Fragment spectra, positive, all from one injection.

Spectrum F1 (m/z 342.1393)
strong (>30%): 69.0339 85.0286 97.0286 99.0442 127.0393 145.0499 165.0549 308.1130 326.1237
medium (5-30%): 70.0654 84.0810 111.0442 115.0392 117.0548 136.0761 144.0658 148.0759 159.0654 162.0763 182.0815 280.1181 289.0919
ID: The ion is C12H24NO10+. Estimated probability 0.99. Elutes at 19 s.
Assigned peaks: 69.0339: C4H5O+; 85.0286: C4H5O2+; 97.0286: C5H5O2+; 99.0442: C5H7O2+; 111.0442: C6H7O2+; 115.0392: C5H7O3+; 117.0548: C5H9O3+; 127.0393: C6H7O3+; 145.0499: C6H9O4+; 159.0654: C7H11O4+; 162.0763: C6H12NO4+; 165.0549: C9H9O3+; 182.0815: C9H12NO3+; 289.0919: C12H17O8+ loss of 2 H2O + NH3

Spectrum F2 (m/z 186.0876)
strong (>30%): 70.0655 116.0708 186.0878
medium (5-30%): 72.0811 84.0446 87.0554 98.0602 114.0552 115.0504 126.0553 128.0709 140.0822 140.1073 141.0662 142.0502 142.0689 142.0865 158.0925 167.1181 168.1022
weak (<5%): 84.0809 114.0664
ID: Ion formula probably C7H12N3O3+. Estimated probability 0.81. Elutes at 19 s.
Assigned peaks: 70.0655: C4H8N+; 72.0811: C4H10N+; 84.0446: C4H6NO+; 84.0809: C5H10N+; 87.0554: C3H7N2O+ loss of C4H5NO2; 98.0602: C5H8NO+ loss of C2H4N2O2; 114.0552: C5H8NO2+ loss of C2H4N2O; 114.0664: C4H8N3O+ loss of C3H4O2; 115.0504: C4H7N2O2+ loss of C3H5NO; 116.0708: C5H10NO2+ loss of C2H2N2O; 126.0553: C6H8NO2+ loss of CH4N2O; 128.0709: C6H10NO2+ loss of CH2N2O; 140.0822: C6H10N3O+ loss of CH2O2; 141.0662: C6H9N2O2+ loss of CH3NO; 142.0502: C6H8NO3+ loss of CH4N2; 158.0925: C6H12N3O2+ loss of CO; 186.0878: C7H12N3O3+ precursor

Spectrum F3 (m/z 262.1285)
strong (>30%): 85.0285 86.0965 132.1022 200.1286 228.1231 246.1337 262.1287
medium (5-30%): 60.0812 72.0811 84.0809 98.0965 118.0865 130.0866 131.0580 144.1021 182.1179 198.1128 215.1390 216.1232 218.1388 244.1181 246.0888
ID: Lipid: CAR 4:1;O2 (C11H19NO6, [M+H]+). Elutes at 20 s.
Assigned peaks: 60.0812: C3H10N+; 72.0811: C4H10N+; 84.0809: C5H10N+; 85.0285: C4H5O2+; 86.0965: C5H12N+; 98.0965: C6H12N+; 118.0865: C5H12NO2+; 130.0866: C6H12NO2+; 132.1022: C6H14NO2+; 144.1021: C7H14NO2+; 182.1179: C10H16NO2+ loss of CH4O4; 198.1128: C10H16NO3+ loss of CH2O2 + H2O; 200.1286: C10H18NO3+ loss of CH2O3; 216.1232: C10H18NO4+ loss of CH2O2; 218.1388: C10H20NO4+ loss of CO2; 244.1181: C11H18NO5+ loss of H2O; 262.1287: C11H20NO6+ precursor

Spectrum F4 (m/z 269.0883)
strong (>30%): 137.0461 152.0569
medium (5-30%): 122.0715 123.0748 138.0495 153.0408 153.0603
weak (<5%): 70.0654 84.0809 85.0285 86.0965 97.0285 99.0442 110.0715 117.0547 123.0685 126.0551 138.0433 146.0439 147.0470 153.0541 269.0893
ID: Likely formula C10H12N4O5 ([M+H]+, ion C10H13N4O5+). Estimated probability 0.91. Elutes at 24 s.
Possible structures for C10H12N4O5 [M+H]+ (probability): 25% Allopurinol riboside, OCC1OC(n2ncc3c(O)ncnc32)C(O)C1O; 13% Inosine, O=c1nc[nH]c2c1ncn2C1OC(CO)C(O)C1O; 4% O=C1N=CN=C2C1C=NN2C1OC(CO)C(O)C1O; 58% not listed
Assigned peaks: 110.0715: C5H8N3+; 122.0715: C6H8N3+; 137.0461: C5H5N4O+; 153.0408: C5H5N4O2+; 269.0893: C10H13N4O5+ precursor

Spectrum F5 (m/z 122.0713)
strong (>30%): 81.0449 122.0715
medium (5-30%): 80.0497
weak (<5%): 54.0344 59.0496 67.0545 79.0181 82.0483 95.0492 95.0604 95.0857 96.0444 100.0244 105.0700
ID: The ion is C6H8N3+. Estimated probability 1.00. Elutes at 25 s.
Assigned peaks: 80.0497: C5H6N+ loss of CH2N2; 81.0449: C4H5N2+ loss of C2H3N; 122.0715: C6H8N3+ precursor

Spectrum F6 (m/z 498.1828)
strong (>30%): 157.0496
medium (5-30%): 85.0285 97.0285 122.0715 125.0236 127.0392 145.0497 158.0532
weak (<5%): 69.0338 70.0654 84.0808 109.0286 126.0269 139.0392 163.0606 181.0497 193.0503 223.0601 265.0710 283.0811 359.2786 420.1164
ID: Likely formula C19H28O14 ([M+NH4]+, ion C19H32NO14+). Estimated probability 0.99. Elutes at 27 s.
Possible structures for C19H28O14 [M+NH4]+ (probability): 9% COc1cc(OC2OC(COC3OC(CO)C(O)C(O)C3O)C(O)C(O)C2O)cc(O)c1O (in silico); 4% COc1c(O)cc(OC2OC(COC3OC(CO)C(O)C(O)C3O)C(O)C(O)C2O)cc1O (in silico); 87% not listed
Assigned peaks: 85.0285: C4H5O2+; 97.0285: C5H5O2+; 125.0236: C6H5O3+; 127.0392: C6H7O3+; 145.0497: C6H9O4+; 157.0496: C7H9O4+

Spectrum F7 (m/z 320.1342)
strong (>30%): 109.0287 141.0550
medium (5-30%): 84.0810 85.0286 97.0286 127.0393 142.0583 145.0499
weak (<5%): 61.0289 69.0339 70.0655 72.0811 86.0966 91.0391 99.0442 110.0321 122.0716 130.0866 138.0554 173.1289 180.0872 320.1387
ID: The ion is C13H22NO8+. Likely class: Organooxygen compounds. Estimated probability 1.00. Elutes at 30 s.
Assigned peaks: 85.0286: C4H5O2+; 97.0286: C5H5O2+; 109.0287: C6H5O2+; 127.0393: C6H7O3+; 141.0550: C7H9O3+; 145.0499: C6H9O4+

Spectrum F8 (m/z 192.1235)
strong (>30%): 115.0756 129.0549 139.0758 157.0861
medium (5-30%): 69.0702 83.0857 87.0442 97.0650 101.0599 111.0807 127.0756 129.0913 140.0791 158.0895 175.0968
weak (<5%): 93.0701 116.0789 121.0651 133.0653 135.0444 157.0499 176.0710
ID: Likely formula C8H14O4 ([M+NH4]+, ion C8H18NO4+). Estimated probability 0.96. Elutes at 31 s.
Assigned peaks: 69.0702: C5H9+; 83.0857: C6H11+; 87.0442: C4H7O2+; 97.0650: C6H9O+ loss of C2H9NO3; 101.0599: C5H9O2+ loss of C3H9NO2; 111.0807: C7H11O+ loss of CH7NO3; 115.0756: C6H11O2+ loss of C2H7NO2; 127.0756: C7H11O2+ loss of CH7NO2; 129.0549: C6H9O3+ loss of C2H9NO; 129.0913: C7H13O2+ loss of CH5NO2; 139.0758: C8H11O2+ loss of 2 H2O + NH3; 157.0861: C8H13O3+ loss of H2O + NH3; 175.0968: C8H15O4+ loss of NH3

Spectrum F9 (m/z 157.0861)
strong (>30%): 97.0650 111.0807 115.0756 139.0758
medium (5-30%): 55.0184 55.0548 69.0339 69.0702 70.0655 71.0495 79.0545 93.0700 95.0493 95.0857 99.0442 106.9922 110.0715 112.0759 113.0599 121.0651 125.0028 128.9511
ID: Level 4: C8H13O3+. Possibly an in-source product of F8. Elutes at 31 s.
Assigned peaks: 55.0184: C3H3O+; 55.0548: C4H7+; 69.0339: C4H5O+ loss of C4H8O2; 69.0702: C5H9+ loss of C3H4O3; 71.0495: C4H7O+ loss of C4H6O2; 79.0545: C6H7+ loss of C2H6O3; 93.0700: C7H9+ loss of CH2O2 + H2O; 95.0493: C6H7O+ loss of C2H6O2; 95.0857: C7H11+ loss of CH2O3; 97.0650: C6H9O+ loss of C2H4O2; 99.0442: C5H7O2+ loss of C3H6O; 111.0807: C7H11O+ loss of CH2O2; 113.0599: C6H9O2+ loss of C2H4O; 115.0756: C6H11O2+ loss of C2H2O; 121.0651: C8H9O+ loss of 2 H2O; 139.0758: C8H11O2+ loss of H2O

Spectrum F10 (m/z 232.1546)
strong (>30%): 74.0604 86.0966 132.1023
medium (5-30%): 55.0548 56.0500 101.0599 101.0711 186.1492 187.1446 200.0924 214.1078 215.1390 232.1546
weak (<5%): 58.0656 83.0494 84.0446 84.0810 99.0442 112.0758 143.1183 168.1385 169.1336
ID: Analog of Thr-Ile (CCC(C)C(NC(=O)C(N)C(C)O)C(=O)O); mass difference -0.9952, +CH -N. Formula C11H21NO4, [M+H]+. The formula is firmer than the structure. Elutes at 33 s.
Assigned peaks: 55.0548: C4H7+; 56.0500: C3H6N+; 58.0656: C3H8N+; 74.0604: C3H8NO+; 83.0494: C5H7O+; 84.0446: C4H6NO+; 84.0810: C5H10N+; 86.0966: C5H12N+; 101.0599: C5H9O2+; 132.1023: C6H14NO2+; 168.1385: C10H18NO+ loss of CH2O2 + H2O; 186.1492: C10H20NO2+ loss of CH2O2; 232.1546: C11H22NO4+ precursor

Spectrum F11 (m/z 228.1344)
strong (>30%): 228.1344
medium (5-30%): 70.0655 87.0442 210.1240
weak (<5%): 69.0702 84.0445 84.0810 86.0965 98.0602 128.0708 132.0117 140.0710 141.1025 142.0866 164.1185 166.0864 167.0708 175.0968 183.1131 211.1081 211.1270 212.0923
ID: Ion formula probably C10H18N3O3+. Estimated probability 0.74. Elutes at 34 s.
Assigned peaks: 69.0702: C5H9+; 70.0655: C4H8N+; 84.0445: C4H6NO+; 84.0810: C5H10N+; 86.0965: C5H12N+; 87.0442: C4H7O2+; 98.0602: C5H8NO+; 128.0708: C6H10NO2+; 140.0710: C7H10NO2+ loss of C3H8N2O; 141.1025: C7H13N2O+ loss of C3H5NO2; 142.0866: C7H12NO2+ loss of C3H6N2O; 164.1185: C9H14N3+ loss of CH2O2 + H2O; 166.0864: C9H12NO2+ loss of CH6N2O; 167.0708: C9H11O3+ loss of CH7N3; 183.1131: C9H15N2O2+ loss of CH3NO; 210.1240: C10H16N3O2+ loss of H2O; 211.1081: C10H15N2O3+ loss of NH3; 228.1344: C10H18N3O3+ precursor

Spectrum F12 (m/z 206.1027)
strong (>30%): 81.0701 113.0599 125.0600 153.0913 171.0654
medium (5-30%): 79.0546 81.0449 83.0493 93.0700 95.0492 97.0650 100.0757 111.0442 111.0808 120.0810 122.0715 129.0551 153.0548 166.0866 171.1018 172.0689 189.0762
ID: Likely formula C8H12O5 ([M+NH4]+, ion C8H16NO5+). Estimated probability 0.96. Elutes at 37 s.
Assigned peaks: 79.0546: C6H7+; 81.0701: C6H9+; 83.0493: C5H7O+; 93.0700: C7H9+; 95.0492: C6H7O+; 97.0650: C6H9O+; 111.0442: C6H7O2+ loss of C2H9NO3; 111.0808: C7H11O+ loss of CH5NO4; 113.0599: C6H9O2+ loss of C2H7NO3; 125.0600: C7H9O2+ loss of CH7NO3; 129.0551: C6H9O3+ loss of C2H7NO2; 153.0548: C8H9O3+ loss of 2 H2O + NH3; 171.0654: C8H11O4+ loss of H2O + NH3; 189.0762: C8H13O5+ loss of NH3

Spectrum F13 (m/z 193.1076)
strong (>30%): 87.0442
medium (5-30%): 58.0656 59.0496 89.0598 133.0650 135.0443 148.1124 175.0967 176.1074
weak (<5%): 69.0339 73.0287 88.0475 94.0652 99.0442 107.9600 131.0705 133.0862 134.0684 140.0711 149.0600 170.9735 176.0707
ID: Likely formula C8H16O5 ([M+H]+, ion C8H17O5+). Estimated probability 0.94. Elutes at 45 s.
Assigned peaks: 59.0496: C3H7O+; 87.0442: C4H7O2+; 89.0598: C4H9O2+; 175.0967: C8H15O4+ loss of H2O

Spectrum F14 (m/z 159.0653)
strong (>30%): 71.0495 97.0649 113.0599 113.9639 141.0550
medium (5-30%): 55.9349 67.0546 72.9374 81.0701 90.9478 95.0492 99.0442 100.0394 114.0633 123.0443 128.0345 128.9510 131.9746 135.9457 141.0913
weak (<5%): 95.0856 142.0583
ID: Likely formula C7H10O4 ([M+H]+, ion C7H11O4+). Estimated probability 0.97. Elutes at 47 s.
Assigned peaks: 67.0546: C5H7+ loss of C2H4O4; 71.0495: C4H7O+ loss of C3H4O3; 81.0701: C6H9+ loss of CH2O4; 95.0492: C6H7O+ loss of CH2O2 + H2O; 97.0649: C6H9O+ loss of CH2O3; 99.0442: C5H7O2+ loss of C2H4O2; 113.0599: C6H9O2+ loss of CH2O2; 123.0443: C7H7O2+ loss of 2 H2O; 141.0550: C7H9O3+ loss of H2O

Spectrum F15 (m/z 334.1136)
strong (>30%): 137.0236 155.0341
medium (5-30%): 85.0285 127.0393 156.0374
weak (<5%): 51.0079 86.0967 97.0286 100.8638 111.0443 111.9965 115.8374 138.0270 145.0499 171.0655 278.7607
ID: The ion is C13H20NO9+. Estimated probability 0.99. Elutes at 54 s.
Assigned peaks: 85.0285: C4H5O2+; 127.0393: C6H7O3+; 137.0236: C7H5O3+; 155.0341: C7H7O4+

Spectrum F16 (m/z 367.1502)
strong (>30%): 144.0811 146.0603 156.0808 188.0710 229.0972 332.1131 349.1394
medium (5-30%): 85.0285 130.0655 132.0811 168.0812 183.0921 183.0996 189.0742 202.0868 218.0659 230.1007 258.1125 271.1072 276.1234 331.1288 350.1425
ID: [M+H]+ of C17H22N2O7. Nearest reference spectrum 1-beta-D-Glucopyranosyl-L-tryptophan, NC(Cc1cn(C2OC(CO)C(O)C(O)C2O)c2ccccc12)C(=O)O; the fit is partial, so an isomer is as likely. Compound class: Nucleosides, nucleotides, and analogues > Nucleoside and nucleotide analogues. Elutes at 58 s.
Assigned peaks: 85.0285: C4H5O2+; 130.0655: C9H8N+; 132.0811: C9H10N+; 144.0811: C10H10N+; 146.0603: C9H8NO+; 156.0808: C11H10N+; 168.0812: C12H10N+; 183.0921: C12H11N2+; 188.0710: C11H10NO2+; 202.0868: C12H12NO2+; 218.0659: C8H12NO6+; 229.0972: C13H13N2O2+; 258.1125: C15H16NO3+; 276.1234: C15H18NO4+ loss of C2H5NO3; 332.1131: C17H18NO6+ loss of H2O + NH3

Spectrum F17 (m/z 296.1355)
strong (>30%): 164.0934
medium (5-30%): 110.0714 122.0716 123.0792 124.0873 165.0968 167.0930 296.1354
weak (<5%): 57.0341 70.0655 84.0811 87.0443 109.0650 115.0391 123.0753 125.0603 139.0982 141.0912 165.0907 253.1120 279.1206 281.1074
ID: Likely formula C12H17N5O4 ([M+H]+, ion C12H18N5O4+). Estimated probability 0.93. Elutes at 65 s.
Assigned peaks: 110.0714: C5H8N3+; 122.0716: C6H8N3+; 124.0873: C6H10N3+; 164.0934: C7H10N5+; 167.0930: C7H11N4O+; 296.1354: C12H18N5O4+ precursor

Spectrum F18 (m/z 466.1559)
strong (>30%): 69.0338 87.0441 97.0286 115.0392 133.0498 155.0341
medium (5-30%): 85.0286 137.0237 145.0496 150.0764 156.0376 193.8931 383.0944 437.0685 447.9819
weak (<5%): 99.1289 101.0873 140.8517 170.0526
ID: The ion is C18H28NO13+. Estimated probability 1.00. Elutes at 66 s.
Assigned peaks: 69.0338: C4H5O+; 85.0286: C4H5O2+; 87.0441: C4H7O2+; 97.0286: C5H5O2+; 115.0392: C5H7O3+; 133.0498: C5H9O4+; 137.0237: C7H5O3+; 145.0496: C6H9O4+; 150.0764: C5H12NO4+; 155.0341: C7H7O4+

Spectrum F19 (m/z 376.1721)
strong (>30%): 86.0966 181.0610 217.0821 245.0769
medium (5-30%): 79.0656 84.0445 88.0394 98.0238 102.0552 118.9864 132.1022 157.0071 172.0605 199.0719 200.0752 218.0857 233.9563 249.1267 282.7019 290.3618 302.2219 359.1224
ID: Likely formula C15H25N3O8 ([M+H]+, ion C15H26N3O8+). Likely class: Polypeptides. Estimated probability 0.94. Elutes at 73 s.
Possible structures for C15H25N3O8 [M+H]+ (probability): 10% Asp-Glu-Leu, CC(C)CC(NC(=O)C(CCC(=O)O)NC(=O)C(N)CC(=O)O)C(=O)O; 7% Asp-Glu-Ile, CCC(C)C(NC(=O)C(CCC(=O)O)NC(=O)C(N)CC(=O)O)C(=O)O; 4% Glu-Asp-Ile, CCC(C)C(NC(=O)C(CC(=O)O)NC(=O)C(N)CCC(=O)O)C(=O)O; 79% not listed
Assigned peaks: 84.0445: C4H6NO+; 86.0966: C5H12N+; 88.0394: C3H6NO2+; 98.0238: C4H4NO2+; 102.0552: C4H8NO2+; 132.1022: C6H14NO2+; 172.0605: C7H10NO4+; 181.0610: C8H9N2O3+; 199.0719: C8H11N2O4+; 217.0821: C8H13N2O5+; 245.0769: C9H13N2O6+

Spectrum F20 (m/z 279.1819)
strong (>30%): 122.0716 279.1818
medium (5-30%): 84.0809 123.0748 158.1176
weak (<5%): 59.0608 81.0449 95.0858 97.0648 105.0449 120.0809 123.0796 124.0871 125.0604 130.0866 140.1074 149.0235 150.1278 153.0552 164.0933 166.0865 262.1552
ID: Ion formula probably C14H23N4O2+. Estimated probability 0.58. Elutes at 74 s.
Assigned peaks: 81.0449: C4H5N2+; 84.0809: C5H10N+; 122.0716: C6H8N3+; 158.1176: C8H16NO2+; 279.1818: C14H23N4O2+ precursor

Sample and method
Sample origin: Homo sapiens
Instrument: Q Exactive
Study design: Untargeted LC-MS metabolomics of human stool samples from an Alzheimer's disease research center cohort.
Material: stool
Project: U19 Stanford ADRC Samples
Tags: metabolomics, stool samples
Accession: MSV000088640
